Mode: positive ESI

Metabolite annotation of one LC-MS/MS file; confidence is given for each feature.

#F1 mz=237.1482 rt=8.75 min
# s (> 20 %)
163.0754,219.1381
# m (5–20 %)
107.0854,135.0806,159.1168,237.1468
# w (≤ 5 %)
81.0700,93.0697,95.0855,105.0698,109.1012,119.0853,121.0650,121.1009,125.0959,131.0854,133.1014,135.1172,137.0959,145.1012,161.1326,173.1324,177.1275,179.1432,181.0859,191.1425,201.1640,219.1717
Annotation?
Composition C14H21O3+; not identified further. Confidence 1.00.
Fragment ions: 237.1468: C14H21O3+ (precursor) | 219.1381: C14H19O2+ (H2O lost) | 191.1425: C13H19O+ (CH2O2 lost) | 163.0754: C10H11O2+ (C4H10O lost) | 159.1168: C12H15+ (C2H6O3 lost) | 135.0806: C9H11O+ (C5H10O2 lost) | 121.1009: C9H13+ (C5H8O3 lost) | 107.0854: C8H11+ (C6H10O3 lost) | 95.0855: C7H11+ (C7H10O3 lost)

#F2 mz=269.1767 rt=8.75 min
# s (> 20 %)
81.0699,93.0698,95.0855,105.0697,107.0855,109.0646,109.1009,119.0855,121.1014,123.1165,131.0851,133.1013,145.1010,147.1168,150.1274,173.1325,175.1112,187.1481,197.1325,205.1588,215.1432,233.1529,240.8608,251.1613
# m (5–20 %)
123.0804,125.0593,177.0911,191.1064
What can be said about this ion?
C15H25O4+; most likely C15H24O4 as [M+H]+. No structure assigned. Confidence 0.93.
Fragment ions: 233.1529: C15H21O2+ (2 H2O lost) | 215.1432: C15H19O+ (3 H2O lost) | 205.1588: C14H21O+ (CH2O2 + H2O lost) | 197.1325: C15H17+ (H8O4 lost) | 191.1064: C12H15O2+ (C3H10O2 lost) | 187.1481: C14H19+ (CH6O4 lost) | 175.1112: C12H15O+ (C3H10O3 lost) | 173.1325: C13H17+ (C2H8O4 lost) | 147.1168: C11H15+ (C4H10O4 lost) | 145.1010: C11H13+ (C4H12O4 lost) | 133.1013: C10H13+ (C5H12O4 lost) | 131.0851: C10H11+ (C5H14O4 lost) | 125.0593: C7H9O2+ (C8H16O2 lost) | 123.1165: C9H15+ (C6H10O4 lost) | 123.0804: C8H11O+ (C7H14O3 lost) | 121.1014: C9H13+ (C6H12O4 lost) | 119.0855: C9H11+ (C6H14O4 lost) | 109.1009: C8H13+ (C7H12O4 lost) | 109.0646: C7H9O+ (C8H16O3 lost) | 107.0855: C8H11+ (C7H14O4 lost) | 105.0697: C8H9+ (C7H16O4 lost) | 95.0855: C7H11+ (C8H14O4 lost) | 93.0698: C7H9+ (C8H16O4 lost) | 81.0699: C6H9+ (C9H16O4 lost)

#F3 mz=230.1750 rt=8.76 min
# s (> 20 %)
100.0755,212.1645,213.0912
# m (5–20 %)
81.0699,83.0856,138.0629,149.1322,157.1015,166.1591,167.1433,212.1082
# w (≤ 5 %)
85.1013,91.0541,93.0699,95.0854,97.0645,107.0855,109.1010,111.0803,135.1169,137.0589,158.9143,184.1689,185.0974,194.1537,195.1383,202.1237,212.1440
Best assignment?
C12H24NO3+; most likely C12H23NO3 as [M+H]+. No structure assigned. Likely class: Fatty Acyls. Confidence 0.93.
Fragment ions: 212.1645: C12H22NO2+ (H2O lost) | 195.1383: C12H19O2+ (H2O + NH3 lost) | 184.1689: C11H22NO+ (CH2O2 lost) | 167.1433: C11H19O+ (CH5NO2 lost) | 166.1591: C11H20N+ (CH2O2 + H2O lost) | 149.1322: C11H17+ (CH7NO3 lost) | 107.0855: C8H11+ (C4H13NO3 lost) | 100.0755: C5H10NO+ (C7H14O2 lost) | 95.0854: C7H11+ (C5H13NO3 lost) | 93.0699: C7H9+ (C5H15NO3 lost) | 91.0541: C7H7+ (C5H17NO3 lost) | 83.0856: C6H11+ (C6H13NO3 lost) | 81.0699: C6H9+ (C6H15NO3 lost)
Candidates for C12H23NO3 [M+H]+, with the chance of each: 12-amino-12-oxododecanoic acid, NC(=O)CCCCCCCCCCC(=O)O (in silico) (0.21) | none of these (0.79)
